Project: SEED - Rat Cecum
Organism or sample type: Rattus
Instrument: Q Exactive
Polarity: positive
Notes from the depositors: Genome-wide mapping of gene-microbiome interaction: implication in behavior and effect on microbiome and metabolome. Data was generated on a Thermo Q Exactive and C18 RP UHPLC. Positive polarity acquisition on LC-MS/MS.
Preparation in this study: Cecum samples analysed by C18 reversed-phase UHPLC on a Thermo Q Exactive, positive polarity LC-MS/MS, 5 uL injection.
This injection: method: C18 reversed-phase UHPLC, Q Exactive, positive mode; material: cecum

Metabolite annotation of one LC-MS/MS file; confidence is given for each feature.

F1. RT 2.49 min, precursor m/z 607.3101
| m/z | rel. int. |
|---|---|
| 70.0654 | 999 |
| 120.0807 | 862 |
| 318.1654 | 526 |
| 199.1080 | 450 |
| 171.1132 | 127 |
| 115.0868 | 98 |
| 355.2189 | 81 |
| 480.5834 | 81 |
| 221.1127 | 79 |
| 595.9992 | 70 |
Ion C28H43N6O9+, likely [M+H]+ of C28H42N6O9; structure open. Estimated probability 0.91.
Ranked candidates for C28H42N6O9 [M+H]+: CC(N)C(=O)NC(C)C(=O)NC(Cc1ccccc1)C(=O)N1CCCC1C(=O)NC(C(=O)NC(C(=O)O)C(C)O)C(C)O (in silico) 0.18; none of these 0.82
Peak formulas, by exact mass: 70.0654: C4H8N+; 115.0868: C5H11N2O+; 120.0807: C8H10N+; 171.1132: C8H15N2O2+; 199.1080: C9H15N2O3+; 221.1127: C8H17N2O5+; 318.1654: C13H24N3O6+; 355.2189: C13H31N4O7+

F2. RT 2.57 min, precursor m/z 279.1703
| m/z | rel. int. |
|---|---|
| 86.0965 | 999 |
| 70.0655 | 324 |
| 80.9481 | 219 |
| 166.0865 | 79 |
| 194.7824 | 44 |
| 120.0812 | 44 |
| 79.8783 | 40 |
Ion C15H23N2O3+, likely [M+H]+ of C15H22N2O3; structure open. Class: Carboxylic acids and derivatives. Estimated probability 0.95.
Ranked candidates for C15H22N2O3 [M+H]+: H-Leu-Phe-OH, CC(C)CC(N)C(=O)NC(Cc1ccccc1)C(=O)O 0.20; H-Ile-Phe, CCC(C)C(N)C(=O)NC(Cc1ccccc1)C(=O)O 0.12; none of these 0.68
Peak formulas, by exact mass: 70.0655: C4H8N+; 86.0965: C5H12N+; 120.0812: C8H10N+; 166.0865: C9H12NO2+

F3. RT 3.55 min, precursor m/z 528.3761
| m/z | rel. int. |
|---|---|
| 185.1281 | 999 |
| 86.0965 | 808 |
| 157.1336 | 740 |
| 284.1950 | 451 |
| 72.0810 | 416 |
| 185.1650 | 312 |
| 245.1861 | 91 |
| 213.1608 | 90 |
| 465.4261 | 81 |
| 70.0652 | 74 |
Ion C26H50N5O6+, likely [M+H]+ of C26H49N5O6; structure open. Class: Carboxylic acids and derivatives. Estimated probability 0.99.
Peak formulas, by exact mass: 70.0652: C4H8N+; 72.0810: C4H10N+; 86.0965: C5H12N+; 157.1336: C8H17N2O+; 185.1281: C9H17N2O2+; 185.1650: C10H21N2O+; 245.1861: C12H25N2O3+

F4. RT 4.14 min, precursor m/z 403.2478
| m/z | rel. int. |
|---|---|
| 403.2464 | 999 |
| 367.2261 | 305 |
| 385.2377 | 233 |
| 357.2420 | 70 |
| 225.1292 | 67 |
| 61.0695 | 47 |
Ion C24H35O5+, likely [M+H]+ of C24H34O5; structure open. Estimated probability 0.72.
Ranked candidates for C24H34O5 [M+H]+: Dehydrocholic acid, CC(CCC(=O)O)C1CCC2C3C(=O)CC4CC(=O)CCC4(C)C3CC(=O)C12C 0.27; none of these 0.73
Peak formulas, by exact mass: 357.2420: C23H33O3+ loss of CH2O2; 367.2261: C24H31O3+ loss of 2 H2O; 385.2377: C24H33O4+ loss of H2O; 403.2464: C24H35O5+ (precursor)

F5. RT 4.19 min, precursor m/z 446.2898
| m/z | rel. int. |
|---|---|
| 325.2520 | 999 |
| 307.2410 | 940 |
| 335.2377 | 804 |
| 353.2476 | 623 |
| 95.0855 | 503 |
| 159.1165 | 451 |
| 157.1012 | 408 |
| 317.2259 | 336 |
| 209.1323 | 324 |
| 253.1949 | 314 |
The ion is C26H40NO5+. Class: Steroids and steroid derivatives. Estimated probability 0.99.
Ranked candidates: Glyco-delta22-omega-muricholic acid, CC(C=CC(=O)NCC(=O)O)C1CCC2C3C(O)C(O)C4CC(O)CCC4(C)C3CCC12C as [M+H-H2O]+ 0.06; CC(=CCC(=O)NCC(=O)O)C1CCC2C3C(=O)CC4CC(O)CCC4(C)C3CCC12C as [M+H]+ (in silico) 0.04; none of these 0.90
Peak formulas, by exact mass: 95.0855: C7H11+; 157.1012: C12H13+; 159.1165: C12H15+; 209.1323: C16H17+; 253.1949: C19H25+; 307.2410: C23H31+; 317.2259: C24H29+; 325.2520: C23H33O+; 335.2377: C24H31O+; 353.2476: C24H33O2+ loss of C2H7NO3

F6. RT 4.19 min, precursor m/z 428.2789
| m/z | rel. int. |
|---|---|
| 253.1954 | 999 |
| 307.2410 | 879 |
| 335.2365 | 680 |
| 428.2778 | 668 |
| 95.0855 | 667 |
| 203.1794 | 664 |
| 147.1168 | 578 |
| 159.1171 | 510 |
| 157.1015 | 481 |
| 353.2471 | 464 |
The ion is C26H38NO4+. Class: Steroids and steroid derivatives. Estimated probability 0.92.
Peak formulas, by exact mass: 95.0855: C7H11+; 147.1168: C11H15+; 157.1015: C12H13+; 159.1171: C12H15+; 203.1794: C15H23+; 253.1954: C19H25+; 307.2410: C23H31+; 335.2365: C24H31O+ loss of C2H7NO3; 353.2471: C24H33O2+ loss of C2H5NO2; 428.2778: C26H38NO4+ (precursor)

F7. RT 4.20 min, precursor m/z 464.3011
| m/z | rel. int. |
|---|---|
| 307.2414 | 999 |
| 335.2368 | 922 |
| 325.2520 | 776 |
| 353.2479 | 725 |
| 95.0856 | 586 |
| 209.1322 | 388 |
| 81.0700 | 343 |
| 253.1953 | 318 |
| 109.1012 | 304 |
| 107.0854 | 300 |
Ion C26H42NO6+, likely [M+H]+ of C26H41NO6; structure open. Class: Steroids and steroid derivatives. Estimated probability 0.97.
Ranked candidates for C26H41NO6 [M+H]+: CC(=CCC(=O)NCC(=O)O)C1CCC2C3C(O)C(O)C4CC(O)CCC4(C)C3CCC12C (in silico) 0.11; none of these 0.89
Peak formulas, by exact mass: 81.0700: C6H9+; 95.0856: C7H11+; 107.0854: C8H11+; 109.1012: C8H13+; 209.1322: C16H17+; 253.1953: C19H25+; 307.2414: C23H31+; 325.2520: C23H33O+; 335.2368: C24H31O+; 353.2479: C24H33O2+

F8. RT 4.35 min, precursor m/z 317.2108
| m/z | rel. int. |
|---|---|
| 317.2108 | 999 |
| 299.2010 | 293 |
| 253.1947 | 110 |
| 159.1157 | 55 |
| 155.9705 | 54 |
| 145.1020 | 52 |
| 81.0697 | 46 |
Ion C20H29O3+, likely [M+H]+ of C20H28O3; structure open. Estimated probability 0.73.
Ranked candidates for C20H28O3 [M+H]+: CC(C)c1ccc2c(c1)C(O)CC1C(C)(C(=O)O)CCCC21C 0.11; Allocyathin-B3, CC(C)C1=C2C3CC(O)C(CO)=CC(=O)C3(C)CCC2(C)C=C1 0.03; none of these 0.86
Peak formulas, by exact mass: 81.0697: C6H9+; 145.1020: C11H13+; 253.1947: C19H25+ loss of CH2O2 + H2O; 299.2010: C20H27O2+ loss of H2O; 317.2108: C20H29O3+ (precursor)

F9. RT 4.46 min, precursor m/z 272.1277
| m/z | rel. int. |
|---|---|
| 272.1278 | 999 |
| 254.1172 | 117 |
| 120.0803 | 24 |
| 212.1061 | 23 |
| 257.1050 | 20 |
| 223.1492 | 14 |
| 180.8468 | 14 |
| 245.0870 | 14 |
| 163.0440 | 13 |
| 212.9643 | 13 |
The ion is C16H18NO3+. Estimated probability 0.99.
Peak formulas, by exact mass: 120.0803: C8H10N+; 212.1061: C14H14NO+ loss of C2H4O2; 254.1172: C16H16NO2+ loss of H2O; 257.1050: C15H15NO3+•; 272.1278: C16H18NO3+ (precursor)

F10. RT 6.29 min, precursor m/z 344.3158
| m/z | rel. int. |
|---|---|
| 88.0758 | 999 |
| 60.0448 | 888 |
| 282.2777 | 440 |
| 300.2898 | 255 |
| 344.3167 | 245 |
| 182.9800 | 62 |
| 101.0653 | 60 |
The ion is C20H42NO3+. Estimated probability 0.98.
Ranked candidates for C20H41NO3 [M+H]+: 4-(hydroxymethyl)-2-methyl-6-tetradecyl-1,3-oxazinan-5-ol, CCCCCCCCCCCCCCC1OC(C)NC(CO)C1O 0.39; none of these 0.61
Peak formulas, by exact mass: 60.0448: C2H6NO+; 88.0758: C4H10NO+; 300.2898: C18H38NO2+ loss of C2H4O; 344.3167: C20H42NO3+ (precursor)

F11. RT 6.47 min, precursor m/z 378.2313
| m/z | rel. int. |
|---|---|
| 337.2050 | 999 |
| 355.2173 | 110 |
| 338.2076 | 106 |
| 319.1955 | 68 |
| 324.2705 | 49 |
Unknown.

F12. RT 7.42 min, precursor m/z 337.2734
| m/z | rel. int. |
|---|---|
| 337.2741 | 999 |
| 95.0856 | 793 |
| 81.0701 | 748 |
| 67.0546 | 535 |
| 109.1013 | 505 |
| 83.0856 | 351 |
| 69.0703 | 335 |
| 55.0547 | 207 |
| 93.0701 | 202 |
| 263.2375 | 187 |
The ion is C21H37O3+. Estimated probability 1.00.
Peak formulas, by exact mass: 55.0547: C4H7+; 67.0546: C5H7+; 69.0703: C5H9+; 81.0701: C6H9+; 83.0856: C6H11+; 93.0701: C7H9+; 95.0856: C7H11+; 109.1013: C8H13+; 263.2375: C18H31O+ loss of C3H6O2; 337.2741: C21H37O3+ (precursor)

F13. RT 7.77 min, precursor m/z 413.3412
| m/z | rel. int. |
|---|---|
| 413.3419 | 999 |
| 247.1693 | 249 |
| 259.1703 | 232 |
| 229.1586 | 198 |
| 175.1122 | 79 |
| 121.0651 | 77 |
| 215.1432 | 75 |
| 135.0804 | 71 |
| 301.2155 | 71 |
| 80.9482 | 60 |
The ion is C28H45O2+. Estimated probability 0.97.
Peak formulas, by exact mass: 121.0651: C8H9O+; 135.0804: C9H11O+; 175.1122: C12H15O+; 215.1432: C15H19O+; 229.1586: C16H21O+; 247.1693: C16H23O2+; 259.1703: C17H23O2+; 301.2155: C20H29O2+; 413.3419: C28H45O2+ (precursor)
